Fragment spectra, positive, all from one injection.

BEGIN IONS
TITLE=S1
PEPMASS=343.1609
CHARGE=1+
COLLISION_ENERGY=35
70.066 68 C4H8N+
84.081 5 C5H10N+
86.061 7 C4H8NO+
116.071 6 C5H10NO2+
127.087 100 C6H11N2O+
129.102 17 C6H13N2O+
139.003 5
155.081 47 C7H11N2O2+
157.013 6 C6H5O5+
189.087 17 C7H13N2O4+
199.108 7 C9H15N2O3+
227.103 5 C10H15N2O4+
229.118 4
END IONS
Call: Likely formula C14H22N4O6 ([M+H]+, ion C14H23N4O6+). Class: Carboxylic acids and derivatives. RT = 434 s.
Candidates for C14H22N4O6 [M+H]+, with the chance of each: 0.20 NCC(=O)N1CCCC1C(=O)N1CC(O)CC1C(=O)NCC(=O)O (in silico); 0.80 something else

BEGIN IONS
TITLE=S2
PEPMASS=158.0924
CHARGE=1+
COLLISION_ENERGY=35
59.945 2
70.066 24 C4H8N+ (loss of C2H4N2O2)
71.069 2
72.081 4 C4H10N+ (loss of C2H2N2O2)
86.870 1
112.087 35 C5H10N3+ (loss of CH2O2)
113.071 2 C5H9N2O+ (loss of CH3NO)
114.066 2 C4H8N3O+ (loss of C2H4O)
115.087 2 C5H11N2O+ (loss of HNCO)
116.071 20 C5H10NO2+ (loss of CH2N2)
117.074 3
124.053 2
141.066 2 C6H9N2O2+ (loss of NH3)
158.092 100 C6H12N3O2+ precursor
END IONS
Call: Composition C6H12N3O2+; not identified further. Class: Carboxylic acids and derivatives. RT = 439 s

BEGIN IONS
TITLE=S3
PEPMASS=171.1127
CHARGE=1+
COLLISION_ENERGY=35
72.045 6 C3H6NO+ (loss of C5H9NO)
89.071 11 C3H9N2O+ (loss of C5H6O)
109.076 4 C6H9N2+ (loss of C2H6O2)
124.087 11
125.107 55 C7H13N2+ (loss of CH2O2)
126.092 3
171.113 100 C8H15N2O2+ precursor
END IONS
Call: Likely formula C8H14N2O2 ([M+H]+, ion C8H15N2O2+). Class: Carboxylic acids and derivatives. RT = 437 s

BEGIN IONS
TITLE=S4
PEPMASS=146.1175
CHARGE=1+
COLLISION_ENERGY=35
53.961 5
60.082 33 C3H10N+ (loss of C4H6O2)
64.996 5
69.879 5
70.027 5
81.005 6
83.029 5
84.081 5 C5H10N+ (loss of C2H6O2)
87.045 100 C4H7O2+ (loss of C3H9N)
99.991 5
100.022 9
100.076 22 C5H10NO+ (loss of C2H6O)
102.055 7 C4H8NO2+ (loss of C3H8)
119.049 5
146.118 96 C7H16NO2+ precursor
END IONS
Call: Composition C7H16NO2+; not identified further. May be an in-source fragment. RT = 439 s

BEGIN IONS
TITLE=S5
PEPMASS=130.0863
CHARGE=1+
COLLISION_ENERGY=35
70.066 4 C4H8N+ (loss of C2H4O2)
84.081 100 C5H10N+ (loss of CH2O2)
130.086 43 C6H12NO2+ precursor
END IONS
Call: Composition C6H12NO2+; not identified further. Class: Carboxylic acids and derivatives. May be an in-source fragment. RT = 434 s

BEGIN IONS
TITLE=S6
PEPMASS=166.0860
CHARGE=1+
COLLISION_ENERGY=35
56.050 13 C3H6N+
74.024 63 C2H4NO2+ (loss of C7H8)
75.027 13
96.056 7
102.055 15 C4H8NO2+ (loss of C5H4)
120.081 100 C8H10N+ (loss of CH2O2)
121.051 5
121.084 5
123.044 9 C7H7O2+ (loss of C2H5N)
124.051 10
125.035 19
131.049 5 C9H7O+ (loss of H2O + NH3)
138.078 11
148.062 8
149.027 17
149.046 39
END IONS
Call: Composition C9H12NO2+; not identified further. RT = 437 s.
Candidates for C9H11NO2 [M+H]+, with the chance of each: 0.19 Phenylalanine, NC(Cc1ccccc1)C(=O)O; 0.03 2,3,4,5-tetrahydro-1H-isoindole-1-carboxylic acid, O=C(O)C1NCC2=C1C=CCC2; 0.78 something else

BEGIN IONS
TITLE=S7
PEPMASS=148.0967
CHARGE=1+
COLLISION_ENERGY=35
60.952 10
72.082 15 C4H10N+ (loss of C2H4O3)
72.091 10
73.069 10
74.007 18
74.024 100 C2H4NO2+ (loss of C4H10O)
84.045 14 C4H6NO+ (loss of C2H8O2)
84.081 39 C5H10N+ (loss of CH2O2 + H2O)
85.065 21 C5H9O+ (loss of CH5NO2)
99.067 9
102.055 11 C4H8NO2+ (loss of C2H6O)
102.092 41 C5H12NO+ (loss of CH2O2)
104.098 10
120.012 13
121.028 21
121.163 9
130.087 14 C6H12NO2+ (loss of H2O)
148.097 33 C6H14NO3+ precursor
END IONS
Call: Composition C6H14NO3+; not identified further. Class: Carboxylic acids and derivatives. RT = 429 s

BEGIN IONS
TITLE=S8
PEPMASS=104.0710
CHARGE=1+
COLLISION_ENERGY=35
58.066 100 C3H8N+ (loss of CH2O2)
69.954 31
72.893 26
74.097 28
75.100 61
75.947 35
86.060 36 C4H8NO+ (loss of H2O)
87.045 59 C4H7O2+ (loss of NH3)
104.071 37 C4H10NO2+ precursor
END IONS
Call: Likely formula C4H9NO2 ([M+H]+, ion C4H10NO2+). RT = 437 s.
Candidates for C4H9NO2 [M+H]+, with the chance of each: 0.30 3-aminoisobutanoic acid, CC(CN)C(=O)O; 0.08 gamma-Aminobutyric acid, NCCCC(=O)O; 0.62 something else

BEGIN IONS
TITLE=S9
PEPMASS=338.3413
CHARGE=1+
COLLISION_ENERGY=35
55.055 35 C4H7+
57.071 62 C4H9+
69.071 85 C5H9+
71.086 42 C5H11+
81.070 49 C6H9+
83.086 89 C6H11+
95.086 56 C7H11+
97.102 99 C7H13+
100.076 34 C5H10NO+
109.102 44 C8H13+
111.117 41 C8H15+
114.092 37 C6H12NO+
121.101 44 C9H13+
135.117 57 C10H15+
149.133 37 C11H17+
303.305 52 C22H39+ (loss of H2O + NH3)
321.315 53 C22H41O+ (loss of NH3)
338.341 100 C22H44NO+ precursor
END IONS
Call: Composition C22H44NO+; not identified further. Class: Fatty Acyls. RT = 435 s

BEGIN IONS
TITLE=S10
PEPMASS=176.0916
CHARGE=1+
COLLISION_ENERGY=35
70.066 8
84.081 5 C5H10N+ (loss of C2H4O4)
87.045 40 C4H7O2+ from *CCCC(=O)O
90.056 8 C3H8NO2+ (loss of C4H6O2)
102.055 8
112.076 100 C6H10NO+ (loss of CH2O2 + H2O)
116.071 7
118.087 12
120.066 10
130.086 31 C6H12NO2+ (loss of CH2O2)
140.071 6 C7H10NO2+ (loss of 2 H2O)
158.081 11 C7H12NO3+ (loss of H2O)
159.077 4
176.092 33 C7H14NO4+ precursor
END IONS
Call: Level 2: C7H13NO4 | [M+H]+ | CC(NCCCC(=O)O)C(=O)O Isomers are not excluded. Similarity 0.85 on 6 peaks. RT = 433 s

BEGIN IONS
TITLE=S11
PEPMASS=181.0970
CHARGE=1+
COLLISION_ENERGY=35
87.045 100 C4H7O2+ (loss of C5H6N2)
89.060 5
95.061 55 C5H7N2+ (loss of C4H6O2)
109.076 27 C6H9N2+ (loss of C3H4O2)
119.049 8 C8H7O+ (loss of CH6N2O)
123.044 11 C7H7O2+ (loss of C2H6N2)
136.076 34 C8H10NO+ (loss of CH3NO)
136.087 15
147.044 5
165.055 14
181.097 27 C9H13N2O2+ precursor
END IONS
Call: Composition C9H13N2O2+; not identified further. RT = 433 s

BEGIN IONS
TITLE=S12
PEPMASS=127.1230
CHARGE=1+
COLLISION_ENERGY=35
58.066 8 C3H8N+ (loss of C4H7N)
72.964 4
82.066 14 C5H8N+ (loss of C2H7N)
84.081 100 C5H10N+ (loss of C2H5N)
110.072 6
127.123 6 C7H15N2+ precursor
END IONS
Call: Composition C7H15N2+; not identified further. RT = 433 s

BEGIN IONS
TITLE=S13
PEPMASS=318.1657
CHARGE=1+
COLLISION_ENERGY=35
70.066 21 C4H8N+
72.081 42 C4H10N+
84.081 57 C5H10N+
86.061 45 C4H8NO+
86.097 17 C5H12N+
102.055 19 C4H8NO2+
116.071 15 C5H10NO2+
118.087 13 C5H12NO2+
129.102 100 C6H13N2O+
136.076 17 C8H10NO+
143.118 58 C7H15N2O+
148.060 16 C5H10NO4+
155.082 19 C7H11N2O2+
158.093 49 C6H12N3O2+
159.077 14 C6H11N2O3+
173.092 25 C7H13N2O3+
189.087 62 C7H13N2O4+
190.091 11
END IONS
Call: Likely formula C13H23N3O6 ([M+H]+, ion C13H24N3O6+). RT = 440 s.
Candidates for C13H23N3O6 [M+H]+, with the chance of each: 0.11 Ala-Val-Glu, CC(N)C(=O)NC(C(=O)NC(CCC(=O)O)C(=O)O)C(C)C; 0.89 something else

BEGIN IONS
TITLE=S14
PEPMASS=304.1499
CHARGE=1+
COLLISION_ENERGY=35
72.081 45 C4H10N+
84.045 9 C4H6NO+
84.081 9 C5H10N+
86.097 61 C5H12N+
88.040 13 C3H6NO2+
101.071 16 C4H9N2O+
113.060 25 C6H9O2+
118.086 23 C5H12NO2+
127.050 59 C5H7N2O2+
130.050 11 C5H8NO3+
132.102 40 C6H14NO2+
141.066 17 C6H9N2O2+
143.118 31 C7H15N2O+
145.061 24 C5H9N2O3+
159.076 100 C6H11N2O3+
173.056 16 C6H9N2O4+
187.071 22 C7H11N2O4+
258.022 14
END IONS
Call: Likely formula C12H21N3O6 ([M+H]+, ion C12H22N3O6+). RT = 435 s

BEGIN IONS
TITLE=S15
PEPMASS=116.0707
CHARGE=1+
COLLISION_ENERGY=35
70.066 100 C4H8N+ (loss of CH2O2)
116.071 30 C5H10NO2+ precursor
END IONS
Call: Composition C5H10NO2+; not identified further. May be an in-source fragment. RT = 430 s

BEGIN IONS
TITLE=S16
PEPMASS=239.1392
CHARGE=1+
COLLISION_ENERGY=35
56.050 5 C3H6N+
84.081 6 C5H10N+
102.128 5 C6H16N+
148.112 6 C10H14N+ (loss of C2H5NO3)
164.107 6 C10H14NO+ (loss of C2H5NO2)
165.139 16 C10H17N2+ (loss of C2H2O3)
166.123 7 C10H16NO+ (loss of C2H3NO2)
176.107 14 C11H14NO+ (loss of CH5NO2)
193.134 100 C11H17N2O+ (loss of CH2O2)
194.118 5 C11H16NO2+ (loss of CH3NO)
194.137 7
212.128 16 C11H18NO3+ (loss of HCN)
221.128 19 C12H17N2O2+ (loss of H2O)
239.139 64 C12H19N2O3+ precursor
END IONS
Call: Composition C12H19N2O3+; not identified further. Class: Carboxylic acids and derivatives. RT = 427 s.
Candidates for C12H18N2O3 [M+H]+, with the chance of each: 0.04 O=C(O)C1C2CNCC(C2)C2CCCC(=O)N21; 0.04 2-amino-6-(2-formyl-5-methylpyrrol-1-yl)hexanoic acid, Cc1ccc(C=O)n1CCCCC(N)C(=O)O (in silico); 0.03 O=C(O)C1CC2(CN1)CC1(CCCC1)NC2=O; 0.89 something else

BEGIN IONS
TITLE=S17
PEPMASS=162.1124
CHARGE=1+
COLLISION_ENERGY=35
60.045 1 C2H6NO+
60.082 11 C3H10N+
85.029 4 C4H5O2+ (loss of C3H11NO)
102.092 5 C5H12NO+ (loss of C2H4O2)
103.039 21 C4H7O3+ (loss of C3H9N)
162.112 100 C7H16NO3+ precursor
END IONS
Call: Composition C7H16NO3+; not identified further. RT = 435 s

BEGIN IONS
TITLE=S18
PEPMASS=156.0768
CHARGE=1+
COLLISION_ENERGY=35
70.066 16 C4H8N+ (loss of C2H2N2O2)
95.061 7 C5H7N2+ (loss of CH3NO2)
110.072 100 C5H8N3+ (loss of CH2O2)
116.071 19 C5H10NO2+ (loss of CN2)
156.077 23 C6H10N3O2+ precursor
END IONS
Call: Composition C6H10N3O2+; not identified further. RT = 437 s

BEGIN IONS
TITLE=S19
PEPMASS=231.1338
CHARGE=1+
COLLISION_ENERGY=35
70.066 90 C4H8N+
71.069 8
116.071 100 C5H10NO2+
133.061 6 C4H9N2O3+ (loss of C6H10O)
213.087 9
END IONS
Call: Composition C10H19N2O4+; not identified further. Class: Carboxylic acids and derivatives. RT = 428 s

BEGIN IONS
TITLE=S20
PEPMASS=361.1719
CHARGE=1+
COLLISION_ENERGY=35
70.029 14 C3H4NO+
70.066 30 C4H8N+
72.081 39 C4H10N+
84.081 63 C5H10N+
86.097 83 C5H12N+
88.040 20 C3H6NO2+
116.071 32 C5H10NO2+
129.018 67 C5H5O4+
129.102 100 C6H13N2O+
133.061 37 C4H9N2O3+
185.056 23 C7H9N2O4+
185.081 19 C9H13O4+
187.144 18 C9H19N2O2+
201.123 21 C9H17N2O3+
202.192 15
202.203 47
304.865 32
304.887 18
END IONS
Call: Likely formula C14H24N4O7 ([M+H]+, ion C14H25N4O7+). RT = 436 s

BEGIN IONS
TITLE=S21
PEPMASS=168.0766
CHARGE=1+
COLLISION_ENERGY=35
95.061 51 C5H7N2+ (loss of C2H3NO2)
97.077 7 C5H9N2+ (loss of C2HNO2)
107.061 15 C6H7N2+ (loss of CH3NO2)
109.064 7
121.084 5
124.087 100 C6H10N3+ (loss of CO2)
152.071 4
168.077 11 C7H10N3O2+ precursor
END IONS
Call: Spinacine, O=C(O)C1Cc2[nH]cnc2CN1 or a close isomer (C7H9N3O2, [M+H]+). RT = 433 s.
Candidates for C7H9N3O2 [M+H]+, with the chance of each: 0.48 Spinacine, O=C(O)C1Cc2[nH]cnc2CN1; 0.52 something else

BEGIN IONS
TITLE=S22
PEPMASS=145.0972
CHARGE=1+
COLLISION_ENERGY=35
56.050 10 C3H6N+ (loss of C3H7NO2)
60.082 6 C3H10N+ (loss of C3H3NO2)
62.061 7 C2H8NO+ (loss of C4H5NO)
69.898 5
74.061 11 C3H8NO+ (loss of C3H5NO)
75.972 8
87.045 16 C4H7O2+ (loss of C2H6N2)
98.868 5
99.056 100 C4H7N2O+ (loss of C2H6O)
100.022 20
100.076 14 C5H10NO+ (loss of CH3NO)
102.055 42 C4H8NO2+ (loss of C2H5N)
145.097 7 C6H13N2O2+ precursor
END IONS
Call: Composition C6H13N2O2+; not identified further. RT = 428 s

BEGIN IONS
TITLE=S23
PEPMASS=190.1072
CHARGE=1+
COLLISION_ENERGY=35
84.081 62 C5H10N+
85.085 6
86.061 19 C4H8NO+
98.061 24 C5H8NO+ (loss of C3H8O3)
116.071 59 C5H10NO2+ (loss of C3H6O2)
126.092 100 C7H12NO+ (loss of CH2O2 + H2O)
127.095 15
130.086 10 C6H12NO2+ (loss of C2H4O2)
143.118 4
190.107 26 C8H16NO4+ precursor
END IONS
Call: Composition C8H16NO4+; not identified further. Class: Carboxylic acids and derivatives. RT = 431 s

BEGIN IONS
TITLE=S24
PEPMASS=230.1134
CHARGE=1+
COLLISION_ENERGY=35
70.066 100 C4H8N+
116.071 62 C5H10NO2+
133.061 9 C4H9N2O3+ (loss of C5H7NO)
195.040 5
213.087 10 C9H13N2O4+ (loss of NH3)
230.113 21 C9H16N3O4+ precursor
END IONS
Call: Likely formula C9H15N3O4 ([M+H]+, ion C9H16N3O4+). Class: Carboxylic acids and derivatives. RT = 434 s.
Candidates for C9H15N3O4 [M+H]+, with the chance of each: 0.16 prolylasparagine, NC(=O)CC(NC(=O)C1CCCN1)C(=O)O; 0.84 something else

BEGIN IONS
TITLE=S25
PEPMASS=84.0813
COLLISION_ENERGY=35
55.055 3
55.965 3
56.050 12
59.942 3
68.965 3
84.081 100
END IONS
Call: Unassigned. RT = 432 s

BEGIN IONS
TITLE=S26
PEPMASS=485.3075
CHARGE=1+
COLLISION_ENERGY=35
70.066 27 C4H8N+
84.081 14 C5H10N+
86.097 55 C5H12N+
116.071 4 C5H10NO2+
129.102 17 C6H13N2O+
130.086 9 C6H12NO2+
131.118 12 C6H15N2O+
147.113 17 C6H15N2O2+
156.077 4 C6H10N3O2+
204.099 4 C7H14N3O4+
208.097 4 C11H14NO3+
225.123 10 C11H17N2O3+
226.155 15 C11H20N3O2+
242.150 12 C11H20N3O3+
244.166 100 C11H22N3O3+
245.169 5
355.197 7
485.310 16 C22H41N6O6+ precursor
END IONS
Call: Likely formula C22H40N6O6 ([M+H]+, ion C22H41N6O6+). Class: Polypeptides. RT = 429 s.
Candidates for C22H40N6O6 [M+H]+, with the chance of each: 0.17 CCC(C)C(N)C(=O)NC(CCC(N)=O)C(=O)N1CCCC1C(=O)NC(CCCCN)C(=O)O (in silico); 0.03 CC(C)CC(N)C(=O)NC(CCC(N)=O)C(=O)N1CCCC1C(=O)NC(CCCCN)C(=O)O (in silico); 0.80 something else

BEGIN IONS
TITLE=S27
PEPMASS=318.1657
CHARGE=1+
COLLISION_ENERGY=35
70.066 22 C4H8N+
72.081 61 C4H10N+
84.045 10 C4H6NO+
84.081 34 C5H10N+
86.061 34 C4H8NO+
86.097 11 C5H12N+
102.055 14 C4H8NO2+
118.087 13 C5H12NO2+
129.102 56 C6H13N2O+
136.076 14 C8H10NO+
143.118 100 C7H15N2O+
148.060 32 C5H10NO4+
158.093 21 C6H12N3O2+
159.076 8 C6H11N2O3+
171.076 8 C7H11N2O3+
171.113 18 C8H15N2O2+
173.092 10 C7H13N2O3+
189.087 38 C7H13N2O4+
END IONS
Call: Likely formula C13H23N3O6 ([M+H]+, ion C13H24N3O6+). Class: Polypeptides. RT = 428 s.
Candidates for C13H23N3O6 [M+H]+, with the chance of each: 0.11 Ala-Val-Glu, CC(N)C(=O)NC(C(=O)NC(CCC(=O)O)C(=O)O)C(C)C; 0.89 something else

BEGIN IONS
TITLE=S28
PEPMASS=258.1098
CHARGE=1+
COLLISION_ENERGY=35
70.066 4
86.097 7 C5H12N+
104.107 100 C5H14NO+
125.000 14 C2H6O4P+
184.073 15 C5H15NO4P+ (loss of C3H6O2)
258.110 17 C8H21NO6P+ precursor
END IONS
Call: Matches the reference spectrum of Glycero-3-phosphocholine. Formula C8H21NO6P, ion [M]+, structure C[N+](C)(C)CCOP(=O)(O)OCC(O)CO. No standard was run, so an isomer is possible. Class: Lipids and lipid-like molecules > Glycerophospholipids. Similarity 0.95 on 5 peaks. RT = 434 s

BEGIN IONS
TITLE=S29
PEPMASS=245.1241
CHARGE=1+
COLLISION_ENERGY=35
70.066 69 C4H8N+
71.050 8 C4H7O+
72.081 8 C4H10N+
112.087 30 C5H10N3+
115.087 7 C5H11N2O+
116.071 19 C5H10NO2+
130.087 7 C6H12NO2+
140.071 9 C7H10NO2+
142.086 17 C7H12NO2+
158.093 7 C6H12N3O2+ (loss of C3H5NO2)
175.119 9 C6H15N4O2+ (loss of C3H2O2)
185.092 5 C8H13N2O3+ (loss of CH4N2O)
186.076 31 C8H12NO4+ (loss of CH5N3)
186.113 6
203.002 5
209.056 20
227.103 8
245.125 100 C9H17N4O4+ precursor
END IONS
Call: Likely formula C9H16N4O4 ([M+H]+, ion C9H17N4O4+). Class: Carboxylic acids and derivatives. RT = 441 s.
Candidates for C9H16N4O4 [M+H]+, with the chance of each: 0.13 CC(=O)C(=O)OC(=O)C(N)CCCN=C(N)N; 0.06 CC(=O)C(=O)NC(CCCNC(=N)N)C(=O)O (in silico); 0.81 something else

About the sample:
Sample origin: Bacteroides fragilis
MS platform: Thermo Q-Exactive HF
Method: HILIC-HRMS
Material: microbial cells
Treatment: 13C-labelled inulin tracer
Strain: ATCC 25285
Time: 24 h
Study: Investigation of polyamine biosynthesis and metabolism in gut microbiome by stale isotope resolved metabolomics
